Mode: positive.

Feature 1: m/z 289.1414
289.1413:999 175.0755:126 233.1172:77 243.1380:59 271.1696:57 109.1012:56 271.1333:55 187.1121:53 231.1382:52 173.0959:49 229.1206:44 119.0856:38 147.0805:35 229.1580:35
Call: The ion is C15H22NaO4+. This ion alone may not settle the call. Eluted at 6.8 min.

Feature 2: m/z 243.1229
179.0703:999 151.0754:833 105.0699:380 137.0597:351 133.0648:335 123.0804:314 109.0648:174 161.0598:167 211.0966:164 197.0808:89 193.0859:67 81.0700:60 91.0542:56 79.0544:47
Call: Fragments: 179.0703 C10H11O3+, 151.0754 C9H11O2+, 105.0699 C8H9+. Likely formula C12H18O5 ([M+H]+, ion C12H19O5+). Eluted at 6.8 min.

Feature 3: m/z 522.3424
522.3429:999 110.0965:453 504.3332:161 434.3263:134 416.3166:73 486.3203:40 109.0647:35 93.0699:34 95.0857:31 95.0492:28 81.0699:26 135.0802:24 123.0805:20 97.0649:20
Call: Main product ions: 504.3332 C29H46NO6+, 110.0965 C7H12N+. The ion is C29H48NO7+. Eluted at 7.0 min.

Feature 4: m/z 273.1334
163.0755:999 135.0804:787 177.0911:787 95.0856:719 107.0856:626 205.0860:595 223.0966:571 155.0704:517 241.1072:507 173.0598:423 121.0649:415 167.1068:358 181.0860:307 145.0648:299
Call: Likely formula C13H20O6 ([M+H]+, ion C13H21O6+). Eluted at 7.2 min.

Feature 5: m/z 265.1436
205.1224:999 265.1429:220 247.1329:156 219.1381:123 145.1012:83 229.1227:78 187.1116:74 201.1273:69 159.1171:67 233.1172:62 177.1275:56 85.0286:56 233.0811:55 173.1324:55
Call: The ion is C15H21O4+. Eluted at 7.6 min.

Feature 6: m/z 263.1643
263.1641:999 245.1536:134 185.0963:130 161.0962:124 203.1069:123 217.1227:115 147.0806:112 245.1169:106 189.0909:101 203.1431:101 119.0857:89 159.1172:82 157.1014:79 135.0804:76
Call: Assigned ions: 245.1536 C16H21O2+, 185.0963 C13H13O+, 161.0962 C11H13O+. The ion is C16H23O3+. Eluted at 7.6 min.

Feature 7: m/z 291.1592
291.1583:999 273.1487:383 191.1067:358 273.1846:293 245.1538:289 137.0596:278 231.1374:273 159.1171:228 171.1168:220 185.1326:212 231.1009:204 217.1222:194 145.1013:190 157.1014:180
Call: Assigned ions: 273.1487 C17H21O3+, 191.1067 C12H15O2+. The ion is C17H23O4+. Eluted at 7.7 min.

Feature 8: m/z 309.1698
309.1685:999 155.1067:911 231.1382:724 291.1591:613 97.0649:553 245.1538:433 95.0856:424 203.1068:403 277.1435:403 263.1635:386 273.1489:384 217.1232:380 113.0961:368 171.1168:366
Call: The ion is C17H25O5+. Eluted at 7.7 min.

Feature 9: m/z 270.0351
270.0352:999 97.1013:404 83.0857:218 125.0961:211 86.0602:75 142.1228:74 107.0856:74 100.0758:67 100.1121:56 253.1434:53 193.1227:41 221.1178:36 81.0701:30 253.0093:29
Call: Main product ions: 253.0093 C12H10ClO2S+, 107.0856 C8H11+, 100.0758 C5H10NO+, 86.0602 C4H8NO+, 83.0857 C6H11+, 81.0701 C6H9+. Formula C12H12ClNO2S ([M+H]+), rings plus double bonds: 7. No structure assigned. Eluted at 7.7 min.

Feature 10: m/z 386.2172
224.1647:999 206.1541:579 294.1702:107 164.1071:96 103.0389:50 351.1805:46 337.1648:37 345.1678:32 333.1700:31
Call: Peaks explained: 351.1805 C19H27O6+, 294.1702 C16H24NO4+, 224.1647 C13H22NO2+, 206.1541 C13H20NO+, 164.1071 C10H14NO+, 103.0389 C4H7O3+. The ion is C19H32NO7+. Eluted at 7.8 min.

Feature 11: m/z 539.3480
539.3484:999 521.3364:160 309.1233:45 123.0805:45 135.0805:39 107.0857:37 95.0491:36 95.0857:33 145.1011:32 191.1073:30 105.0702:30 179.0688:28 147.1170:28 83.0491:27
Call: Best ion formula, uncertain: C32H47N2O5+. Eluted at 7.8 min.

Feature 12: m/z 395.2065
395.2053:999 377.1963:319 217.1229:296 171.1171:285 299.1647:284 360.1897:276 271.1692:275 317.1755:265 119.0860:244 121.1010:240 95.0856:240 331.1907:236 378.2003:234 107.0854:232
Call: Likely formula C21H30O7 ([M+H]+, ion C21H31O7+). Eluted at 8.1 min.

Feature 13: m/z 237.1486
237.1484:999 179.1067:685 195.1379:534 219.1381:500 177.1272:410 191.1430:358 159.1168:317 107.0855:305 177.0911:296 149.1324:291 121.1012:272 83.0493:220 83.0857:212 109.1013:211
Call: Main product ions: 219.1381 C14H19O2+, 191.1430 C13H19O+, 179.1067 C11H15O2+, 177.1272 C12H17O+, 159.1168 C12H15+, 107.0855 C8H11+. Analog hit: Dihydroartemisinin | CC1CCC2C(C)C(O)OC3OC4(C)CCC1C32OO4 | [M+H-2H2O]+ | delta -12.0000 | -C. Ion formula C14H21O3+. Treat the relationship as a lead only. Eluted at 8.3 min.

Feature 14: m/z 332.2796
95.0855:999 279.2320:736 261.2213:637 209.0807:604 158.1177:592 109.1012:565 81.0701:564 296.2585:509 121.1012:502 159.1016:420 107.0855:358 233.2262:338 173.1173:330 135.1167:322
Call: The ion is C18H38NO4+. Eluted at 8.3 min.

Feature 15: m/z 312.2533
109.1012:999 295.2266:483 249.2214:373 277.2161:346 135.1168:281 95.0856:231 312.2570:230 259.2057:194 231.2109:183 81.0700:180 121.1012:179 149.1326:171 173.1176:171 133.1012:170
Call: Peaks explained: 295.2266 C18H31O3+, 109.1012 C8H13+. The ion is C18H34NO3+. Eluted at 8.5 min.

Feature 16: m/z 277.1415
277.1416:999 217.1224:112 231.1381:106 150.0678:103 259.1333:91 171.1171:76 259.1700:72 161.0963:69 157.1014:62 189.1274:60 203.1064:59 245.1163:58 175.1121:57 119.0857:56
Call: The ion is C14H22NaO4+. This ion alone may not settle the call. Eluted at 8.5 min.

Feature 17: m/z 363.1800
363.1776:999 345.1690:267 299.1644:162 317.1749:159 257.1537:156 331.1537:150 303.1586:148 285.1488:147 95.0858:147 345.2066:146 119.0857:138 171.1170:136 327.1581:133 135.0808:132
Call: No annotation. Eluted at 8.7 min.

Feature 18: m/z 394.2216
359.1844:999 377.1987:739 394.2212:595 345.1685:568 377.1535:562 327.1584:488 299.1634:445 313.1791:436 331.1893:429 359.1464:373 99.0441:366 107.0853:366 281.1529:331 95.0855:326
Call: Likely formula C21H28O6 ([M+NH4]+, ion C21H32NO6+). Class: Prenol lipids. Eluted at 8.7 min.

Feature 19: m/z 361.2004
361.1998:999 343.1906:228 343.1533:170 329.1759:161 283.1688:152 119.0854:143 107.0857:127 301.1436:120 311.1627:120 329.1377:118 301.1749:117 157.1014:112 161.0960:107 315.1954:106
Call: Assigned ions: 343.1906 C21H27O4+, 329.1759 C20H25O4+, 283.1688 C19H23O2+. The ion is C21H29O5+. Eluted at 8.7 min.

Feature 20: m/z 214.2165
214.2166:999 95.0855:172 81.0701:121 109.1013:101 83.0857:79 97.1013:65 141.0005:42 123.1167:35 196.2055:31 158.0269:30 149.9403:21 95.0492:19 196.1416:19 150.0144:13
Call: Likely formula C13H27NO ([M+H]+, ion C13H28NO+). Eluted at 8.9 min.
Possible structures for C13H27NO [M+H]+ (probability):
- 2-aminotridec-4-en-1-ol, CCCCCCCCC=CCC(N)CO, p=0.23
- 13-aminotridecan-2-one, CC(=O)CCCCCCCCCCCN, p=0.13
- 11-(oxiran-2-yl)undecan-1-amine, NCCCCCCCCCCCC1CO1, p=0.08
- other, p=0.56

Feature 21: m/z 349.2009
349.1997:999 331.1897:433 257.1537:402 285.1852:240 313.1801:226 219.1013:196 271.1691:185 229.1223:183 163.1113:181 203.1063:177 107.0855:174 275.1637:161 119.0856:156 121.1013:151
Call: Peaks explained: 331.1897 C20H27O4+, 285.1852 C19H25O2+, 257.1537 C17H21O2+. The ion is C20H29O5+. Eluted at 8.9 min.

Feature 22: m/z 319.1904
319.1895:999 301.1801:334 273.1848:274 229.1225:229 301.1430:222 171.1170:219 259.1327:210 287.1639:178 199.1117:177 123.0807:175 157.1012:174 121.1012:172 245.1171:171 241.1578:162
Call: The ion is C19H27O4+. Eluted at 9.0 min.

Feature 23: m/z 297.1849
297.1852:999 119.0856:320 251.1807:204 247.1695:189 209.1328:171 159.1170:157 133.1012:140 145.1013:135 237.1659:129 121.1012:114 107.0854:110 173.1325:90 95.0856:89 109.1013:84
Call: Assigned ions: 247.1695 C16H23O2+, 209.1328 C16H17+, 159.1170 C12H15+, 119.0856 C9H11+. The ion is C20H25O2+. Eluted at 9.2 min.

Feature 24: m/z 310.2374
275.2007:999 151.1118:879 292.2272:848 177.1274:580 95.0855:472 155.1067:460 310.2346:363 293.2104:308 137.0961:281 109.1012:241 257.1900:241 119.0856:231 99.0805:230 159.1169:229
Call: The ion is C18H32NO3+. Eluted at 9.2 min.

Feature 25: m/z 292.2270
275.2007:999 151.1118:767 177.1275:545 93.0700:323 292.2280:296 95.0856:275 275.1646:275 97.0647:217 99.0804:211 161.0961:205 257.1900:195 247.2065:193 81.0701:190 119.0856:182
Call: Main product ions: 275.2007 C18H27O2+, 151.1118 C10H15O+. Best ion formula, uncertain: C18H30NO2+. Co-elutes with scan 24, which gives this ion as a fragment: possibly formed in the source. Eluted at 9.2 min.

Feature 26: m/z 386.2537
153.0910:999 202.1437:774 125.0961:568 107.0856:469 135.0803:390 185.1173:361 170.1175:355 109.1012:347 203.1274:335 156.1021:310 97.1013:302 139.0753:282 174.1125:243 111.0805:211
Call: Peaks explained: 202.1437 C10H20NO3+, 153.0910 C9H13O2+, 125.0961 C8H13O+, 107.0856 C8H11+. The ion is C20H36NO6+. Eluted at 9.3 min.

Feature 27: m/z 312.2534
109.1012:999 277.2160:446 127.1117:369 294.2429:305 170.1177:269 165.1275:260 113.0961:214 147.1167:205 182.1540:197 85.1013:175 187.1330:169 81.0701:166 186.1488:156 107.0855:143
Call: Main product ions: 277.2160 C18H29O2+, 109.1012 C8H13+. The ion is C18H34NO3+. Eluted at 9.4 min.

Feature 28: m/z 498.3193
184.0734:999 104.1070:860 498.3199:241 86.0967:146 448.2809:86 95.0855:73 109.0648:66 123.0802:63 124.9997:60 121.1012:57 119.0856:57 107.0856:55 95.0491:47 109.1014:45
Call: Likely formula C23H48NO8P ([M+H]+, ion C23H49NO8P+). Class: Glycerophospholipids. Eluted at 9.5 min.

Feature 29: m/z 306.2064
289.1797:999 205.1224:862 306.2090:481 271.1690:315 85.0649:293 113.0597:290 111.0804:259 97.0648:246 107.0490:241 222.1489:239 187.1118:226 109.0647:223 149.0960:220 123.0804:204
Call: Main product ions: 289.1797 C18H25O3+, 271.1690 C18H23O2+, 205.1224 C13H17O2+, 113.0597 C6H9O2+, 111.0804 C7H11O+, 85.0649 C5H9O+. The ion is C18H28NO3+. Eluted at 9.5 min.

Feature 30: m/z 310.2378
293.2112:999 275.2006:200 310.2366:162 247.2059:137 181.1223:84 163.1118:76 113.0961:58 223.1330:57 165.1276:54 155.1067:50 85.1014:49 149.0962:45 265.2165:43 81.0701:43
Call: Level 3: related to the [M+NH4]+ ion of 5-(1,2,4a,5-tetramethyl-7-oxo-3,4,8,8a-tetrahydro-2H-naphthalen-1-yl)-3-methylpentanoic acid, CC1=CC(=O)CC2C1(C)CCC(C)C2(C)CCC(C)CC(=O)O, with -C2H4 (-28.0313 Da). Formula C18H28O3, [M+NH4]+. The link is tentative. Eluted at 9.6 min.

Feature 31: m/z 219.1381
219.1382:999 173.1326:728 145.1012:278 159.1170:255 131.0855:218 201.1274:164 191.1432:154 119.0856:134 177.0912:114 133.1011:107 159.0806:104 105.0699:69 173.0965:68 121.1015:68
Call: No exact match. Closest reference: parthenolide, C=C1C(=O)OC2C1CCC(C)=CCCC1(C)OC21 ([M+H-H2O]+ 231.1380), shifted by -12.0000 (-C). That gives C14H19O2+. The formula is firmer than the structure. Eluted at 9.6 min.

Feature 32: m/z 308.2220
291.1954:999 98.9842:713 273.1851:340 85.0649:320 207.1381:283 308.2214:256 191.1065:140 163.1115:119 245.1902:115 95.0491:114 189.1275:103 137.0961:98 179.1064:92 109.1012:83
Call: The ion is C18H30NO3+. Eluted at 9.6 min.

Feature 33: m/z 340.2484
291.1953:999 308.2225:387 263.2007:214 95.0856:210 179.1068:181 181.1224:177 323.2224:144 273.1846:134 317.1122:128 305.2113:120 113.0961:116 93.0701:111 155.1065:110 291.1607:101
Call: Fragments: 308.2225 C18H30NO3+, 291.1953 C18H27O3+, 263.2007 C17H27O2+. The ion is C19H34NO4+. Eluted at 9.8 min.

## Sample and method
Source given for the study: environmental samples
Mass spectrometer: Q Exactive
Material: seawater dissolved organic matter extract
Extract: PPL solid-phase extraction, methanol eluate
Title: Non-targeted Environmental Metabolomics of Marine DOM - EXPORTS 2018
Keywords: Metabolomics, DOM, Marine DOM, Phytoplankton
